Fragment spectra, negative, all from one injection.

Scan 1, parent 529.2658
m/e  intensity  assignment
529.2657  100  C26H41O11- precursor
71.0139  92  C3H3O2-
59.0138  59  C2H3O2-
101.0245  56  C4H5O3-
89.0245  48  C3H5O3-
85.0296  38  C4H5O2-
73.0295  37  C3H5O2-
161.0457  36  C6H9O5-
113.0246  32  C5H5O3-
149.0457  22  C5H9O5-
147.1182  20  C11H15-
397.2233  17  C21H33O7-
99.0089  16  C4H3O3-
119.0351  11  C4H7O4-
381.1401  11  C15H25O11-
159.0660  10  C7H11O4-
131.0352  9  C5H7O4-
179.0564  9  C6H11O6-
249.0980  9  C10H17O7-
83.0138  8  C4H3O2-
95.0139  6  C5H3O2-
125.0247  6  C6H5O3-
57.0345  6  C3H5O-
143.0352  6  C6H7O4-
97.0298  5  C5H5O2-
55.0188  5  C3H3O-
87.0089  5  C3H3O3-
191.0562  5  C7H11O6-
159.0299  4  C6H7O5-
233.0664  4  C9H13O7-
293.1757  3
69.0345  3
115.0397  3
61.9883  3
75.0087  2
293.0889  2
Annotation: Likely formula C26H42O11 ([M-H]-, ion C26H41O11-). Likely class: Prenol lipids. CE 27.5.

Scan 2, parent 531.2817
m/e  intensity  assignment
531.2819  100  C26H43O11- precursor
59.0139  55  C2H3O2-
71.0139  28  C3H3O2-
284.0330  25
101.0245  21  C4H5O3-
89.0246  20  C3H5O3-
255.0301  19
113.0247  17  C5H5O3-
61.9884  13
85.0296  12  C4H5O2-
227.0352  11  C13H7O4-
119.0352  9  C4H7O4-
73.0296  8  C3H5O2-
285.0405  8  C15H9O6-
83.0140  5  C4H3O2-
57.0346  5  C3H5O-
160.0410  5
161.0455  4  C6H9O5-
513.2680  4
83.0504  3  C5H7O-
99.0451  3  C5H7O2-
179.0558  2  C6H11O6-
125.0245  2
143.0355  2
99.0090  2
111.0088  2
55.0188  2
95.0139  2
149.0465  2
87.0452  2
351.2169  1
69.0346  1
87.0089  1
75.0086  1
131.0351  1
145.0292  1
Annotation: Composition C26H43O11-; not identified further. CE 27.5.

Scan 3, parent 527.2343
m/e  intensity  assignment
59.0138  100  C2H3O2-
89.0245  76  C3H5O3-
101.0245  54  C4H5O3-
149.0459  51  C5H9O5-
71.0138  39  C3H3O2-
83.0139  25  C4H3O2-
113.0242  20  C5H5O3-
85.0295  18  C4H5O2-
131.0345  18  C5H7O4-
99.0452  18  C5H7O2-
125.0245  17  C6H5O3-
133.0298  16  C8H5O2-
99.0089  16  C4H3O3-
467.2147  15  C20H35O12-
96.9601  15
57.0344  14  C3H5O-
73.0294  14  C3H5O2-
365.1459  13  C15H25O10-
61.9883  11
149.0247  10  C8H5O3-
305.1256  9  C13H21O8-
191.0558  9  C7H11O6-
305.1595  9
149.0562  9
239.2642  7
273.0749  6
Annotation: Composition C22H39O14-; not identified further. CE 27.5.

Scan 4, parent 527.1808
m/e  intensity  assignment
527.1800  100  C21H35O13S- precursor
80.9653  61  HO3S-
150.0689  30  C9H10O2-•
61.9883  24
59.0138  20  C2H3O2-
71.0139  16  C3H3O2-
225.0078  15  C6H9O7S-
321.2086  15  C19H29O4-
94.9810  14  CH3O3S-
467.2497  14
164.9867  12  C4H5O5S-
101.0245  10  C4H5O3-
85.0298  9  C4H5O2-
306.1833  9  C18H26O4-•
179.1080  9  C11H15O2-
79.9575  8
73.0296  7  C3H5O2-
148.9918  6  C4H5O4S-
365.1972  6  C20H29O6-
89.0245  5  C3H5O3-
134.9761  5  C3H3O4S-
113.0246  5  C5H5O3-
163.0766  5  C10H11O2-
78.9860  4  CH3O2S-
152.9863  4  C3H5O5S-
125.0245  4  C6H5O3-
209.1183  4  C12H17O3-
75.0088  4  C2H3O3-
122.9760  4  C2H3O4S-
87.0087  3  C3H3O3-
106.9809  3  C2H3O3S-
299.0453  3  C9H15O9S-
320.2002  3
161.0461  3  C6H9O5-
164.0845  3
206.9969  3  C6H7O6S-
Annotation: Composition C21H35O13S-; not identified further. CE 27.5.

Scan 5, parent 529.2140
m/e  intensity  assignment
529.2139  100  C21H37O15- precursor
59.0139  89  C2H3O2-
71.0139  60  C3H3O2-
367.1609  55
101.0245  54  C4H5O3-
89.0245  49  C3H5O3-
235.1188  30
113.0246  25  C5H5O3-
85.0296  23  C4H5O2-
119.0351  22  C4H7O4-
73.0295  18  C3H5O2-
161.0459  14  C6H9O5-
397.1722  14
179.0564  13
87.0089  9  C3H3O3-
83.0140  8  C4H3O2-
143.0352  7  C6H7O4-
121.0296  7
61.9884  6
125.0247  5  C6H5O3-
99.0090  5  C4H3O3-
95.0141  4  C5H3O2-
131.0351  4  C5H7O4-
253.0355  4
103.0037  4
97.0296  4  C5H5O2-
469.2313  3
149.0453  3  C5H9O5-
130.9986  3
55.0187  3  C3H3O-
57.0344  3  C3H5O-
72.9931  3  C2HO3-
368.1631  3
159.0297  2  C6H7O5-
96.9601  2
231.0275  2
Annotation: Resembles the [M+HCOO]- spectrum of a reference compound (CC(C)C(O)(CO)CCOC1OC(COC2OCC(O)(CO)C2O)C(O)C(O)C1O, m/z 487.2032); the precursor differs by +C2H2O. Formula C20H36O13, [M+HCOO]-. Reads as an acetyl group added. The scaffold is a hypothesis. CE 27.5.

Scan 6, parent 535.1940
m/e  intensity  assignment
503.1676  100  C24H27N2O10-
59.0139  35  C2H3O2-
132.0457  29  C8H6NO-
134.0613  20  C8H8NO-
459.1775  16  C23H27N2O8-
71.0139  13  C3H3O2-
279.1142  13  C17H15N2O2-
89.0245  13  C3H5O3-
101.0245  11  C4H5O3-
61.9883  10
323.1042  9  C18H15N2O4-
535.1917  8  C25H31N2O11- precursor
176.0353  6  C9H6NO3-
504.1703  6
517.1831  6  C25H29N2O10-
113.0246  6  C5H5O3-
73.0295  5  C3H5O2-
435.1776  5  C21H27N2O8-
190.0513  4  C10H8NO3-
119.0352  4  C4H7O4-
251.1196  4  C16H15N2O-
108.0460  3
295.1088  3
158.0612  3
475.1706  3
314.1249  3
104.0507  3
152.0716  2
85.0296  2
188.0355  2
255.1148  2
Annotation: Likely formula C25H32N2O11 ([M-H]-, ion C25H31N2O11-). CE 27.5.

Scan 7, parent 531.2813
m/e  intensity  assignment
71.0139  100  C3H3O2-
59.0139  99  C2H3O2-
89.0245  96  C3H5O3-
101.0245  69  C4H5O3-
531.2813  56  C26H43O11- precursor
149.0457  50  C5H9O5-
73.0295  34  C3H5O2-
99.0089  31  C4H3O3-
161.0458  27  C6H9O5-
113.0246  27  C5H5O3-
85.0296  25  C4H5O2-
399.2385  20  C21H35O7-
131.0352  16  C5H7O4-
381.1406  13  C15H25O11-
191.0563  13  C7H11O6-
119.0352  12  C4H7O4-
125.0246  12  C6H5O3-
233.0668  11  C9H13O7-
159.0664  11  C7H11O4-
83.0139  9  C4H3O2-
249.0981  8  C10H17O7-
87.0088  8  C3H3O3-
179.0559  7  C6H11O6-
143.0353  7  C6H7O4-
97.0297  6  C5H5O2-
293.0877  6  C11H17O9-
251.0768  5  C9H15O8-
115.0403  5  C5H7O3-
95.0140  4  C5H3O2-
55.0188  4  C3H3O-
57.0345  4  C3H5O-
159.0297  4  C6H7O5-
69.0345  4
149.1335  3
255.0302  3
86.0010  3
Annotation: Likely formula C26H44O11 ([M-H]-, ion C26H43O11-). CE 27.5.

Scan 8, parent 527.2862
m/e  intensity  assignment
291.1967  100  C18H27O3-
253.0929  17  C9H17O8-
165.1285  16  C11H17O-
247.2068  9  C17H27O-
59.0138  8  C2H3O2-
101.0245  5  C4H5O3-
273.1862  5  C18H25O2-
71.0138  5  C3H3O2-
89.0245  4  C3H5O3-
292.2001  4
113.0246  2
Annotation: Composition C27H43O10-; not identified further. Likely class: Fatty Acyls. CE 27.5.

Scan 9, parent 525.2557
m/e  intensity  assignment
59.0138  100  C2H3O2-
89.0245  30  C3H5O3-
71.0139  27  C3H3O2-
101.0245  25  C4H5O3-
149.0458  18  C5H9O5-
73.0295  18  C3H5O2-
483.2977  10
61.9884  9
113.0246  8  C5H5O3-
85.0296  7  C4H5O2-
161.0461  6  C6H9O5-
99.0088  6  C4H3O3-
465.2837  4
191.0564  4  C7H11O6-
119.0353  4
83.0140  4
179.0560  4
131.0353  3
143.0353  3
87.0088  3
125.0248  2
134.0375  2
160.0164  2
175.0402  2
Annotation: Composition C23H41O13-; not identified further. Likely class: Fatty Acyls. CE 27.5.

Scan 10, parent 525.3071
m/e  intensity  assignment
59.0138  100  C2H3O2-
118.0300  18
119.0334  6
212.0460  4
142.0412  4
71.0139  3
213.0505  3
101.0246  3
168.0569  3
483.2975  2
Annotation: Likely formula C28H46O9 ([M-H]-, ion C28H45O9-). CE 27.5.

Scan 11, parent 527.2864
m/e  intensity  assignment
291.1968  100  C18H27O3-
253.0930  16  C9H17O8-
165.1286  15  C11H17O-
247.2070  8  C17H27O-
59.0139  8  C2H3O2-
292.2004  5
101.0246  5  C4H5O3-
71.0139  4  C3H3O2-
273.1864  4  C18H25O2-
89.0246  4
Annotation: Composition C27H43O10-; not identified further. CE 27.5.

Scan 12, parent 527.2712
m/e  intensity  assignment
467.2500  100  C21H39O11-
61.9884  40
71.0139  38  C3H3O2-
101.0246  35  C4H5O3-
59.0138  34  C2H3O2-
89.0247  24  C3H5O3-
85.0297  13  C4H5O2-
161.0458  13  C6H9O5-
335.2075  13  C16H31O7-
113.0246  11  C5H5O3-
73.0295  11  C3H5O2-
103.0403  9  C4H7O3-
99.0090  7  C4H3O3-
149.0463  6  C5H9O5-
83.0138  6  C4H3O2-
125.0250  5  C6H5O3-
57.0345  5  C3H5O-
111.0089  5  C5H3O3-
468.2522  5
95.0142  4  C5H3O2-
131.0354  4  C5H7O4-
293.0857  4
119.0350  4
178.1624  3
317.0914  3
Annotation: Composition C23H43O13-; not identified further. Likely class: Fatty Acyls. CE 27.5.

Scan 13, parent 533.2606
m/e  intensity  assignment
59.0139  100  C2H3O2-
71.0139  56  C3H3O2-
101.0246  55  C4H5O3-
89.0245  47  C3H5O3-
207.1393  38  C13H19O2-
189.1288  28  C13H17O-
73.0295  27  C3H5O2-
163.0614  26  C6H11O5-
85.0296  20  C4H5O2-
103.0402  20  C4H7O3-
123.0818  19  C8H11O-
119.0352  19  C4H7O4-
163.1131  19  C11H15O-
533.2612  18  C25H41O12- precursor
125.0246  16  C6H5O3-
113.0246  15  C5H5O3-
161.0457  14  C6H9O5-
137.0974  10  C9H13O-
83.0140  9  C4H3O2-
205.0720  9  C8H13O6-
143.0352  9  C6H7O4-
247.0827  7  C10H15O7-
225.1498  7  C13H21O3-
387.2029  7  C19H31O8-
179.0561  7  C6H11O6-
97.0295  6  C5H5O2-
87.0089  5  C3H3O3-
145.0508  5  C6H9O4-
131.0352  4  C5H7O4-
115.0403  4  C5H7O3-
307.1035  4  C12H19O9-
69.0346  4
57.0346  3
99.0090  3
95.0141  3
72.9931  2
Annotation: Likely formula C25H42O12 ([M-H]-, ion C25H41O12-). CE 27.5.

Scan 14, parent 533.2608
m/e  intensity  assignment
59.0139  100  C2H3O2-
89.0246  73  C3H5O3-
71.0139  52  C3H3O2-
119.0352  32  C4H7O4-
101.0246  32  C4H5O3-
160.0406  31
113.0247  23  C5H5O3-
179.0564  13  C6H11O6-
85.0296  12  C4H5O2-
161.0455  7
533.2625  6  C25H41O12- precursor
143.0352  6  C6H7O4-
149.0458  5  C5H9O5-
95.0140  4
73.0296  4
131.0352  4
83.0140  3
87.0089  3
Annotation: Likely formula C25H42O12 ([M-H]-, ion C25H41O12-). CE 27.5.

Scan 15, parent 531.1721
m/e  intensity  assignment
145.0297  100  C9H5O2-
369.1192  73  C17H21O9-
117.0348  19  C8H5O-
163.0403  9  C9H7O3-
59.0138  8  C2H3O2-
175.1131  7  C12H15O-
71.0138  6  C3H3O2-
119.0506  5  C8H7O-
101.0245  5  C4H5O3-
89.0245  4
61.9884  3
85.0297  3
191.0562  3
370.1220  3
146.0332  2
Annotation: Composition C23H31O14-; not identified further. CE 27.5.

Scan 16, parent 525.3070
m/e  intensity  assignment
59.0138  100  C2H3O2-
71.0139  5  C3H3O2-
101.0245  4  C4H5O3-
113.0246  4
85.0296  3
483.2971  2
465.2861  2
161.0459  2
Annotation: Composition C28H45O9-; not identified further. CE 27.5.

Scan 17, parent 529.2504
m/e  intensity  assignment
161.0823  100  C7H13O4-
59.0139  32  C2H3O2-
71.0139  25  C3H3O2-
89.0246  19  C3H5O3-
101.0246  15  C4H5O3-
99.0453  13  C5H7O2-
61.9883  12
117.0559  11  C5H9O3-
367.1614  11  C15H27O10-
113.0246  9  C5H5O3-
235.1185  8  C10H19O6-
119.0353  8  C4H7O4-
85.0296  8  C4H5O2-
179.0565  6  C6H11O6-
161.0457  5  C6H9O5-
71.0503  5  C4H7O-
115.0403  4  C5H7O3-
73.0297  4  C3H5O2-
173.0453  3
99.0089  3
83.0140  3
143.0355  3
87.0088  2
125.0245  2
Annotation: Composition C22H41O14-; not identified further. CE 27.5.

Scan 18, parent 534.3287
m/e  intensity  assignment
255.2332  100  C16H31O2-
253.0928  15  C9H17O8-
152.9953  4
256.2363  4
59.0138  3
196.8938  3
286.0857  3
101.0247  3
423.4575  3
78.9588  3
Annotation: Composition C26H48NO10-; not identified further. CE 27.5.

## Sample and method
Study organism: Aconitum carmichaelii
Mass spectrometer: Q Exactive
Title: Reference metabolome of Aconitum carmichaelii, several tissues, redundant spectra removed
